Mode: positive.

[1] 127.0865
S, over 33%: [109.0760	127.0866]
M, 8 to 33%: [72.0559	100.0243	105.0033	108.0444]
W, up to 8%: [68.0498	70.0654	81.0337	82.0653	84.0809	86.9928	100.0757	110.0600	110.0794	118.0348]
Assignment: Ion C6H11N2O+, likely [M+H]+ of C6H10N2O; structure open. It comes off at 18 s.
Peak assignments: 68.0498 C4H6N+ (loss of C2H5NO); 70.0654 C4H8N+ (loss of C2H3NO); 81.0337 C5H5O+ (loss of CH6N2); 100.0757 C5H10NO+ (loss of HCN); 109.0760 C6H9N2+ (loss of H2O); 127.0866 C6H11N2O+ (precursor)

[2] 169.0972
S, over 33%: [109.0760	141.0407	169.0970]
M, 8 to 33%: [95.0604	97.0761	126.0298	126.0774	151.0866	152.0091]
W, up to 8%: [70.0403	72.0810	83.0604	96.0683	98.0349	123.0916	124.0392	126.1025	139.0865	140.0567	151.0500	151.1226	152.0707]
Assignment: Composition C8H13N2O2+; not identified further. It comes off at 18 s.
Peak assignments: 72.0810 C4H10N+ (loss of C4H3NO2); 83.0604 C4H7N2+ (loss of C4H6O2); 95.0604 C5H7N2+ (loss of C3H6O2); 97.0761 C5H9N2+ (loss of C3H4O2); 109.0760 C6H9N2+ (loss of C2H4O2); 123.0916 C7H11N2+ (loss of CH2O2); 124.0392 C6H6NO2+ (loss of C2H7N); 139.0865 C7H11N2O+ (loss of CH2O); 151.0866 C8H11N2O+ (loss of H2O); 152.0707 C8H10NO2+ (loss of NH3); 169.0970 C8H13N2O2+ (precursor)

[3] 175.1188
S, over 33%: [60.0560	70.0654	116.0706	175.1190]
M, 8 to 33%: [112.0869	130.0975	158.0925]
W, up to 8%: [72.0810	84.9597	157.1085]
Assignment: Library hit: Arginine; C6H14N4O2; [M+H]+; C(=O)(O)C(N)CCCNC(=N)N. Compound class: Carboxylic acids and derivatives. It comes off at 19 s.
Peak assignments: 70.0654 C4H8N+ (loss of C2H7N3O2); 72.0810 C4H10N+ (loss of C2H5N3O2); 112.0869 C5H10N3+ (loss of CH5NO2); 116.0706 C5H10NO2+ (loss of CH5N3); 130.0975 C5H12N3O+ (loss of CH3NO); 157.1085 C6H13N4O+ (loss of H2O); 158.0925 C6H12N3O2+ (loss of NH3); 175.1190 C6H15N4O2+ (precursor)

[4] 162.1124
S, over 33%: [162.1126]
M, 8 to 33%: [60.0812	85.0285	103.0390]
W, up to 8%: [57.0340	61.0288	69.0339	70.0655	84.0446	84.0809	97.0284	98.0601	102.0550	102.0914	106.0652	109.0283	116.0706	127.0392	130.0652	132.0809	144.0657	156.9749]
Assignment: Composition C7H16NO3+; not identified further. It comes off at 19 s.
Peak assignments: 57.0340 C3H5O+ (loss of C4H11NO2); 60.0812 C3H10N+ (loss of C4H6O3); 61.0288 C2H5O2+ (loss of C5H11NO); 69.0339 C4H5O+ (loss of C3H11NO2); 70.0655 C4H8N+ (loss of C3H8O3); 84.0446 C4H6NO+ (loss of C3H10O2); 84.0809 C5H10N+ (loss of C2H6O3); 85.0285 C4H5O2+ (loss of C3H11NO); 98.0601 C5H8NO+ (loss of C2H8O2); 102.0550 C4H8NO2+ (loss of C3H8O); 102.0914 C5H12NO+ (loss of C2H4O2); 103.0390 C4H7O3+ (loss of C3H9N); 116.0706 C5H10NO2+ (loss of C2H6O); 162.1126 C7H16NO3+ (precursor)

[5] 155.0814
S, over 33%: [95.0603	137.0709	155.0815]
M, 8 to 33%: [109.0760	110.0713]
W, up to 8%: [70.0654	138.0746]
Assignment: Composition C7H11N2O2+; not identified further. It comes off at 20 s.
Peak assignments: 95.0603 C5H7N2+ (loss of C2H4O2); 109.0760 C6H9N2+ (loss of CH2O2); 137.0709 C7H9N2O+ (loss of H2O); 155.0815 C7H11N2O2+ (precursor)

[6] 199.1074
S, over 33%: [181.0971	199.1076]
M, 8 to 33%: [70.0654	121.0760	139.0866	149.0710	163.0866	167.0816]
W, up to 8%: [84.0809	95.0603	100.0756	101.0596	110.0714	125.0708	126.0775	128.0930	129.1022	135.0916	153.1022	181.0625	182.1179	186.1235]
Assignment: Composition C9H15N2O3+; not identified further. It comes off at 20 s.
Peak assignments: 70.0654 C4H8N+ (loss of C5H7NO3); 84.0809 C5H10N+ (loss of C4H5NO3); 95.0603 C5H7N2+ (loss of C4H8O3); 100.0756 C5H10NO+ (loss of C4H5NO2); 101.0596 C5H9O2+ (loss of C4H6N2O); 121.0760 C7H9N2+ (loss of C2H6O3); 125.0708 C6H9N2O+ (loss of C3H6O2); 129.1022 C6H13N2O+ (loss of C3H2O2); 135.0916 C8H11N2+ (loss of CH2O2 + H2O); 139.0866 C7H11N2O+ (loss of C2H4O2); 149.0710 C8H9N2O+ (loss of CH6O2); 153.1022 C8H13N2O+ (loss of CH2O2); 163.0866 C9H11N2O+ (loss of 2 H2O); 167.0816 C8H11N2O2+ (loss of CH4O); 181.0971 C9H13N2O2+ (loss of H2O); 199.1076 C9H15N2O3+ (precursor)

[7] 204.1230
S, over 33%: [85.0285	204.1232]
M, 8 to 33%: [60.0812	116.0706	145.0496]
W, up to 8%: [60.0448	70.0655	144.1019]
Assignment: Composition C9H18NO4+; not identified further. It comes off at 21 s.
Peak assignments: 60.0812 C3H10N+ (loss of C6H8O4); 85.0285 C4H5O2+ (loss of C5H13NO2); 116.0706 C5H10NO2+ (loss of C4H8O2); 144.1019 C7H14NO2+ (loss of C2H4O2); 145.0496 C6H9O4+ (loss of C3H9N); 204.1232 C9H18NO4+ (precursor)

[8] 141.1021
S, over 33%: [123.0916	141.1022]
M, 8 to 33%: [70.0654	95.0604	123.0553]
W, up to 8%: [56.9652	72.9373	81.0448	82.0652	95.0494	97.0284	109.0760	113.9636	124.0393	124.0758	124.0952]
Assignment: Ion C7H13N2O+, likely [M+H]+ of C7H12N2O; structure open. It comes off at 21 s.
Peak assignments: 70.0654 C4H8N+ (loss of C3H5NO); 81.0448 C4H5N2+ (loss of C3H8O); 82.0652 C5H8N+ (loss of C2H5NO); 95.0604 C5H7N2+ (loss of C2H6O); 123.0916 C7H11N2+ (loss of H2O); 141.1022 C7H13N2O+ (precursor)

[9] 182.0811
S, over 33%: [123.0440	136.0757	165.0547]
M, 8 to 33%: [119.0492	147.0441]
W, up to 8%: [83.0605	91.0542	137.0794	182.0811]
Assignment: C9H11NO3, seen as [M+H]+. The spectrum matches Tyrosine, NC(Cc1ccc(O)cc1)C(=O)O (MSI level 2). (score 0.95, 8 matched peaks). It comes off at 22 s.
Peak assignments: 91.0542 C7H7+ (loss of C2H5NO3); 119.0492 C8H7O+ (loss of CH5NO2); 123.0440 C7H7O2+ (loss of C2H5NO); 136.0757 C8H10NO+ (loss of CH2O2); 147.0441 C9H7O2+ (loss of H2O + NH3); 165.0547 C9H9O3+ (loss of NH3); 182.0811 C9H12NO3+ (precursor)

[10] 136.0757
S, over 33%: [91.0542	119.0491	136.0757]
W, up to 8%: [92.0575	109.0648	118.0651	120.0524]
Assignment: Composition C8H10NO+; not identified further. May be an in-source fragment. It comes off at 22 s.
Peak assignments: 91.0542 C7H7+ (loss of CH3NO); 118.0651 C8H8N+ (loss of H2O); 119.0491 C8H7O+ (loss of NH3); 136.0757 C8H10NO+ (precursor)

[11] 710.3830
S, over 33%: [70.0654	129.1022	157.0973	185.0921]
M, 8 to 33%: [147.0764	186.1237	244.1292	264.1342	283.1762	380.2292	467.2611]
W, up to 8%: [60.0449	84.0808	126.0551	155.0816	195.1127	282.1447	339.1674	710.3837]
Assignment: Ion C31H52N9O10+, likely [M+H]+ of C31H51N9O10; structure open. Likely class: Polypeptides. It comes off at 22 s.
Ranked candidates for C31H51N9O10 [M+H]+: NCCCCC(NC(=O)CNC(=O)C1CCCN1C(=O)C1CCCN1C(=O)C(N)CO)C(=O)N1CCCC1C(=O)NC(CCC(N)=O)C(=O)O (in silico), p=0.13; none of these, p=0.87
Peak assignments: 60.0449 C2H6NO+; 70.0654 C4H8N+; 84.0808 C5H10N+; 126.0551 C6H8NO2+; 129.1022 C6H13N2O+; 147.0764 C5H11N2O3+; 155.0816 C7H11N2O2+; 157.0973 C7H13N2O2+; 185.0921 C8H13N2O3+; 186.1237 C8H16N3O2+; 244.1292 C10H18N3O4+; 264.1342 C13H18N3O3+; 282.1447 C13H20N3O4+; 710.3837 C31H52N9O10+ (precursor)

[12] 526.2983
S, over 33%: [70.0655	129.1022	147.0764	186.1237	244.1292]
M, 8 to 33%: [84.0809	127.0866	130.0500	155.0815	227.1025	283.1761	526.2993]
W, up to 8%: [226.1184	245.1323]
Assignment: Composition C23H40N7O7+; not identified further. Likely class: Polypeptides. It comes off at 23 s.
Peak assignments: 70.0655 C4H8N+; 84.0809 C5H10N+; 127.0866 C6H11N2O+; 129.1022 C6H13N2O+; 130.0500 C5H8NO3+; 147.0764 C5H11N2O3+; 155.0815 C7H11N2O2+; 186.1237 C8H16N3O2+; 226.1184 C10H16N3O3+; 227.1025 C10H15N2O4+; 244.1292 C10H18N3O4+; 526.2993 C23H40N7O7+ (precursor)

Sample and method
Sample origin: Homo sapiens
MS platform: Q Exactive
Preparation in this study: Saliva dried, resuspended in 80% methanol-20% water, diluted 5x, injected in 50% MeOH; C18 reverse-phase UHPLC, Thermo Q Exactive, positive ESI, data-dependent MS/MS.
Sample metadata: material: saliva; extract: 80% methanol; time: 19:00 h
Dataset: SEED - Saliva Dataset
Tags: saliva, human, SEED
MassIVE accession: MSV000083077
